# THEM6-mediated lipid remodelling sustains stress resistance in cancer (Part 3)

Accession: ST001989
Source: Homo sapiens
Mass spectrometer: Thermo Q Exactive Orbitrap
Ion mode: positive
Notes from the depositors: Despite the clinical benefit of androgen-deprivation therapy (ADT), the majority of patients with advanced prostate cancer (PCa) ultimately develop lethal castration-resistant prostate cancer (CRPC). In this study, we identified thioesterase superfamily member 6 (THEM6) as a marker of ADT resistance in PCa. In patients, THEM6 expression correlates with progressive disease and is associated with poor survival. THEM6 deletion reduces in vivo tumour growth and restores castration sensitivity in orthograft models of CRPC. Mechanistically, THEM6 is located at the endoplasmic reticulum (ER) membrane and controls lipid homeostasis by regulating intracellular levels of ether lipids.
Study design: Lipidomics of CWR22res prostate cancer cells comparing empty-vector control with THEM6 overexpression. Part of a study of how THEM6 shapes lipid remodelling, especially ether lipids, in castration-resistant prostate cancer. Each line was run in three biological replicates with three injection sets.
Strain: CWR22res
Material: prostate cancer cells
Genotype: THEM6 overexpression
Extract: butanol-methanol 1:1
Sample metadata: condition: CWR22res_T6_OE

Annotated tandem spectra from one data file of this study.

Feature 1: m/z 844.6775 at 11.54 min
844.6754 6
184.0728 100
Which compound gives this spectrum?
Ion C48H95NO8P+, likely [M+H]+ of C48H94NO8P; structure open. Class: Glycerophospholipids. (p = 1.00).
Assigned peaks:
  184.0728 = C5H15NO4P+
  844.6754 = C48H95NO8P+ (precursor)

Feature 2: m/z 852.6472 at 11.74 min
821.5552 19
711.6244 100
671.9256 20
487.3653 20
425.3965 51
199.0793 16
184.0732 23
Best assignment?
The ion is C49H91NO8P+. Class: Glycerophospholipids. (p = 1.00).
Assigned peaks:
  184.0732 = C5H15NO4P+
  425.3965 = C27H53O3+
  487.3653 = C30H49NO4+•
  711.6244 = C47H83O4+

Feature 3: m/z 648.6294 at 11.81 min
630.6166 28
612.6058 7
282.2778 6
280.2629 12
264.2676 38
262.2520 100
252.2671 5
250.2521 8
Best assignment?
Cer 42:2;O2, C42H81NO3, [M+H]+; ceramide by its class-specific fragments. Only the total of carbons and double bonds is known.
Assigned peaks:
  250.2521 = C17H32N+
  252.2671 = C17H34N+
  262.2520 = C18H32N+
  264.2676 = C18H34N+
  280.2629 = C18H34NO+
  282.2778 = C18H36NO+
  612.6058 = C42H78NO+ loss of 2 H2O
  630.6166 = C42H80NO2+ loss of H2O

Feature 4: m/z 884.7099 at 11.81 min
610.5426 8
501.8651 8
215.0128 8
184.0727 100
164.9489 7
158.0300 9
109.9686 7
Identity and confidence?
Tentative composition C51H99NO8P+. Class: Glycerophospholipids. (p = 0.77).
Assigned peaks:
  184.0727 = C5H15NO4P+

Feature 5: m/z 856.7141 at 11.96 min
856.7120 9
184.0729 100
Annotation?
Ion C50H99NO7P+, likely [M+H]+ of C50H98NO7P; structure open. Class: Glycerophospholipids. (p = 0.91).
Assigned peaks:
  184.0729 = C5H15NO4P+
  856.7120 = C50H99NO7P+ (precursor)

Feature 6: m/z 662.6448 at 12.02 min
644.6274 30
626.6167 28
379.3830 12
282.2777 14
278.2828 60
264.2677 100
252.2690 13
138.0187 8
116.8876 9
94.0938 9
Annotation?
[M+H]+ of Cer 43:2;O2, C43H83NO3 (rule-based lipid annotation).
Assigned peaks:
  264.2677 = C18H34N+
  278.2828 = C19H36N+
  282.2777 = C18H36NO+

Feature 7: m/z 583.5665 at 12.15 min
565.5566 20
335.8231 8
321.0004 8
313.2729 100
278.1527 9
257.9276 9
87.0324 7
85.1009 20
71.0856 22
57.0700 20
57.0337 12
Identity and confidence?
The ion is C37H75O4+. Class: Glycerolipids. (p = 1.00).
Assigned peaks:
  57.0337 = C3H5O+
  57.0700 = C4H9+
  71.0856 = C5H11+
  85.1009 = C6H13+
  313.2729 = C19H37O3+

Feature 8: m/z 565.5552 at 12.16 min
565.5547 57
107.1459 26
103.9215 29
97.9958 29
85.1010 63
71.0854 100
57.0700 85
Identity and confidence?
The ion is C37H73O3+. Another ion of the same compound would help confirm this. (p = 0.95).
Assigned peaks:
  57.0700 = C4H9+
  71.0854 = C5H11+
  85.1010 = C6H13+
  565.5547 = C37H73O3+ (precursor)

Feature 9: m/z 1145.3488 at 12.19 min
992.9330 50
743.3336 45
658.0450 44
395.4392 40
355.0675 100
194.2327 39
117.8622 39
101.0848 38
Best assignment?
No confident match or formula.

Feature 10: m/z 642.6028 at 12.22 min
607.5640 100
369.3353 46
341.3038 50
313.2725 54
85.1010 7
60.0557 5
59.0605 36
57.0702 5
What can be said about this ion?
diacylglycerol; DG 36:0; C39H76O5; [M+NH4]+.
Assigned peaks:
  57.0702 = C4H9+
  85.1010 = C6H13+
  313.2725 = C19H37O3+
  341.3038 = C21H41O3+
  369.3353 = C23H45O3+
  607.5640 = C39H75O4+ loss of H2O + NH3

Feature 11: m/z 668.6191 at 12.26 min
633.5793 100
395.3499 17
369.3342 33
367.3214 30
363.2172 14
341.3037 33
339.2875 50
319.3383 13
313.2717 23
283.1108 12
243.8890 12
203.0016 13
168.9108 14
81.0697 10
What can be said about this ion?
The ion is C41H82NO5+. Class: Glycerolipids. (p = 1.00).
Assigned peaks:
  81.0697 = C6H9+
  313.2717 = C19H37O3+
  339.2875 = C21H39O3+
  341.3037 = C21H41O3+
  367.3214 = C26H41N+•
  369.3342 = C23H45O3+
  395.3499 = C25H47O3+
  633.5793 = C41H77O4+ loss of H2O + NH3

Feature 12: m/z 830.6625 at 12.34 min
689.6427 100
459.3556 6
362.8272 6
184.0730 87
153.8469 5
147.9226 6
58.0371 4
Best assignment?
The ion is C47H93NO8P+. Class: Glycerophospholipids. (p = 0.96).
Assigned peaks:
  184.0730 = C5H15NO4P+
  689.6427 = C45H85O4+

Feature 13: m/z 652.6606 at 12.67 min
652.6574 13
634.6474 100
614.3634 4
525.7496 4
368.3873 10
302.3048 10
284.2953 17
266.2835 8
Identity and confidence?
Lipid Cer 42:0;O2 (C42H85NO3, [M+H]+), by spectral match. Only the total of carbons and double bonds is known. Belongs to ceramide.
Assigned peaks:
  266.2835 = C18H36N+
  302.3048 = C18H40NO2+
  368.3873 = C24H50NO+
  634.6474 = C42H84NO2+ loss of H2O
  652.6574 = C42H86NO3+ (precursor)

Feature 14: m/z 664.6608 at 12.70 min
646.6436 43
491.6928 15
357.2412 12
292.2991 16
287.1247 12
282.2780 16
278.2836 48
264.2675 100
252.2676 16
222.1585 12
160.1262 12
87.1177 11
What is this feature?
Level 3: Cer 43:1;O2 | C43H85NO3 | [M+H]+. Only the total of carbons and double bonds is known.
Assigned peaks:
  252.2676 = C17H34N+
  264.2675 = C18H34N+
  278.2836 = C19H36N+
  282.2780 = C18H36NO+
  292.2991 = C20H38N+

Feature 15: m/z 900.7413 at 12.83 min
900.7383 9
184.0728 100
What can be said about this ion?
PC 44:1, C52H102NO8P, [M+H]+; phosphatidylcholine by its class-specific fragments.
Assigned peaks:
  184.0728 = C5H15NO4P+
  900.7383 = C52H103NO8P+ (precursor)

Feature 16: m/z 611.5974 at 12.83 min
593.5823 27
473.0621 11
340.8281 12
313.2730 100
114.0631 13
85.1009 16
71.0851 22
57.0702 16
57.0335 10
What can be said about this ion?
The ion is C39H79O4+. Class: Glycerolipids. (p = 1.00).
Assigned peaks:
  57.0335 = C3H5O+
  57.0702 = C4H9+
  71.0851 = C5H11+
  85.1009 = C6H13+
  313.2730 = C19H37O3+
  593.5823 = C39H77O3+ loss of H2O

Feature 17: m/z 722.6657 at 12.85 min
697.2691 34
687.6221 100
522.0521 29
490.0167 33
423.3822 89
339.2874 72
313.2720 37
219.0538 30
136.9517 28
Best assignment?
diacylglycerol; DG 42:2; C45H84O5; [M+NH4]+. Sum composition; the individual chains are not resolved.
Assigned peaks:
  313.2720 = C19H37O3+
  339.2874 = C21H39O3+
  423.3822 = C27H51O3+

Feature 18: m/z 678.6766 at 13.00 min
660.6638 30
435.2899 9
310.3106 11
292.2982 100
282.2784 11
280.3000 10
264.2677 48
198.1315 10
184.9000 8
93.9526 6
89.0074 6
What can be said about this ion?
[M+H]+ of Cer 44:1;O2, C44H87NO3 (rule-based lipid annotation). Sum composition; the individual chains are not resolved.
Assigned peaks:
  264.2677 = C18H34N+
  280.3000 = C19H38N+
  282.2784 = C18H36NO+
  292.2982 = C20H38N+
  310.3106 = C20H40NO+
  660.6638 = C44H86NO2+ loss of H2O

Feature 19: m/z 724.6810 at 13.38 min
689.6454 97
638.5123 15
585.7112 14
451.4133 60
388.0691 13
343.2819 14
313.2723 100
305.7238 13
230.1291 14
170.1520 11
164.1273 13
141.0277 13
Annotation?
DG 16:0_26:1, C45H86O5, [M+NH4]+; diacylglycerol by its class-specific fragments. Chain lengths come from the fragments; sn-positions and double-bond positions are open.
Assigned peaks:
  164.1273 = C7H18NO3+
  313.2723 = C19H37O3+
  343.2819 = C20H39O4+
  451.4133 = C29H55O3+

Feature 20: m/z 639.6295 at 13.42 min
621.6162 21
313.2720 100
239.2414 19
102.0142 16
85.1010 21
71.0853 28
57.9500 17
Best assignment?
The ion is C41H83O4+. Class: Glycerolipids. (p = 0.94).
Assigned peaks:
  71.0853 = C5H11+
  85.1010 = C6H13+
  313.2720 = C19H37O3+
  621.6162 = C41H81O3+ loss of H2O

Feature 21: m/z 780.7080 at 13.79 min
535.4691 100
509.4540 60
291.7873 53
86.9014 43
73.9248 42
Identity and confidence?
Ion C48H94NO6+, likely [M+NH4]+ of C48H90O6; structure open. Class: Glycerolipids. (p = 0.97).
Assigned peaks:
  509.4540 = C32H61O4+
  535.4691 = C34H63O4+

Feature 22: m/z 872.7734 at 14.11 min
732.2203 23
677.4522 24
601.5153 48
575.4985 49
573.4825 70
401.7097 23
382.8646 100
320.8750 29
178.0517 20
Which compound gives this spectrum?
triacylglycerol; TG 52:4; C55H98O6; [M+NH4]+. Sum composition; the individual chains are not resolved.
Assigned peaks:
  601.5153 = C39H69O4+

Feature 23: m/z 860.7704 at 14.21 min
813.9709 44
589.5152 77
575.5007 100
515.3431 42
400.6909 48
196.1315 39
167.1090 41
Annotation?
Lipid: TG 51:3 (C54H98O6, [M+NH4]+).
Assigned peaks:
  575.5007 = C37H67O4+
  589.5152 = C38H69O4+

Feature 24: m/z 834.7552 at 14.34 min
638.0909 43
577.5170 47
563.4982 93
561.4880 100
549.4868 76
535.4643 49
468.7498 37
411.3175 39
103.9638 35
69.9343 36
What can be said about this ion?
triacylglycerol; TG 49:2; C52H96O6; [M+NH4]+.
Assigned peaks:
  549.4868 = C35H65O4+
  561.4880 = C36H65O4+
  577.5170 = C37H69O4+

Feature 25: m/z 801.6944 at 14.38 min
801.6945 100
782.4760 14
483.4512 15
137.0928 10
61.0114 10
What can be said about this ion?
Tentative composition C49H94NaO6+.
Assigned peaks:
  137.0928 = C7H14NaO+
  483.4512 = C32H60NaO+
  801.6945 = C49H94NaO6+ (precursor)

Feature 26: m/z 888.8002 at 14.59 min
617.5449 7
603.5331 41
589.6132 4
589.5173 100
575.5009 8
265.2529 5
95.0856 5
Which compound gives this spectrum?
Lipid: TG 53:3 (C56H102O6, [M+NH4]+). Sum composition; the individual chains are not resolved.
Assigned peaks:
  95.0856 = C7H11+
  265.2529 = C18H33O+
  575.5009 = C37H67O4+
  589.5173 = C38H69O4+
  603.5331 = C39H71O4+

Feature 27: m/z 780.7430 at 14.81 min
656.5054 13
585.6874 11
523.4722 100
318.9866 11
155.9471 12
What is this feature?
The ion is C49H98NO5+. (p = 0.91).
Assigned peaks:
  523.4722 = C33H63O4+

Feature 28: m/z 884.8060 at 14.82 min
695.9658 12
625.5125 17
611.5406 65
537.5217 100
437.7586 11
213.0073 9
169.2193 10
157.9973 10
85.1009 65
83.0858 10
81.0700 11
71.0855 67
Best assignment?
Ion C57H106NO5+, likely [M+NH4]+ of C57H102O5; structure open. Class: Glycerolipids. (p = 0.98).
Assigned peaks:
  71.0855 = C5H11+
  81.0700 = C6H9+
  83.0858 = C6H11+
  85.1009 = C6H13+
  537.5217 = C35H69O3+

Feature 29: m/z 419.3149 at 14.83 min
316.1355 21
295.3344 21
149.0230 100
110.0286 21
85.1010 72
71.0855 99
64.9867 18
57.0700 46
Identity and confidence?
Precursor ion composition C26H43O4+; no structure assigned.
Assigned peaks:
  57.0700 = C4H9+
  64.9867 = HO4+
  71.0855 = C5H11+
  85.1010 = C6H13+
  149.0230 = C8H5O3+

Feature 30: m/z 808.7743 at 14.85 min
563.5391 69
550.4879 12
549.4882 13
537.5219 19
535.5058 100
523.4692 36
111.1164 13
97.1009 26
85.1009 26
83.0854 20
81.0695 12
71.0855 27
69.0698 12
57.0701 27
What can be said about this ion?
Ion C51H102NO5+, likely [M+NH4]+ of C51H98O5; structure open. Class: Glycerolipids. (p = 0.97).
Assigned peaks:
  57.0701 = C4H9+
  69.0698 = C5H9+
  71.0855 = C5H11+
  81.0695 = C6H9+
  83.0854 = C6H11+
  85.1009 = C6H13+
  97.1009 = C7H13+
  111.1164 = C8H15+
  523.4692 = C33H63O4+
  535.5058 = C35H67O3+
  537.5219 = C35H69O3+
  563.5391 = C37H71O3+

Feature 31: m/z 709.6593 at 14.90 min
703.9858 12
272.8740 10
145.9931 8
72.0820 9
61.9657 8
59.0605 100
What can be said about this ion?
The ion is C47H85N2O2+. Another ion of the same compound would help confirm this. (p = 0.91).
Assigned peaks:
  59.0605 = C2H7N2+

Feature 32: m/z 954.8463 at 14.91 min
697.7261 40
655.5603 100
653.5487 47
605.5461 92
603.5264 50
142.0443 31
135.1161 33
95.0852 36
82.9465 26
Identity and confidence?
triacylglycerol; TG 58:5; C61H108O6; [M+NH4]+. Sum composition; the individual chains are not resolved.
Assigned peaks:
  95.0852 = C7H11+
  135.1161 = C10H15+
  605.5461 = C39H73O4+
  653.5487 = C43H73O4+

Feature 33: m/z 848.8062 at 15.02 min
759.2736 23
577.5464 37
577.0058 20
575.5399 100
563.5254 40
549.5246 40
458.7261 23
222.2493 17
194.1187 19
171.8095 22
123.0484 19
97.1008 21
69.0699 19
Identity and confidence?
The ion is C54H106NO5+. Class: Glycerolipids. (p = 1.00).
Assigned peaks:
  69.0699 = C5H9+
  97.1008 = C7H13+
  549.5246 = C36H69O3+
  575.5399 = C38H71O3+
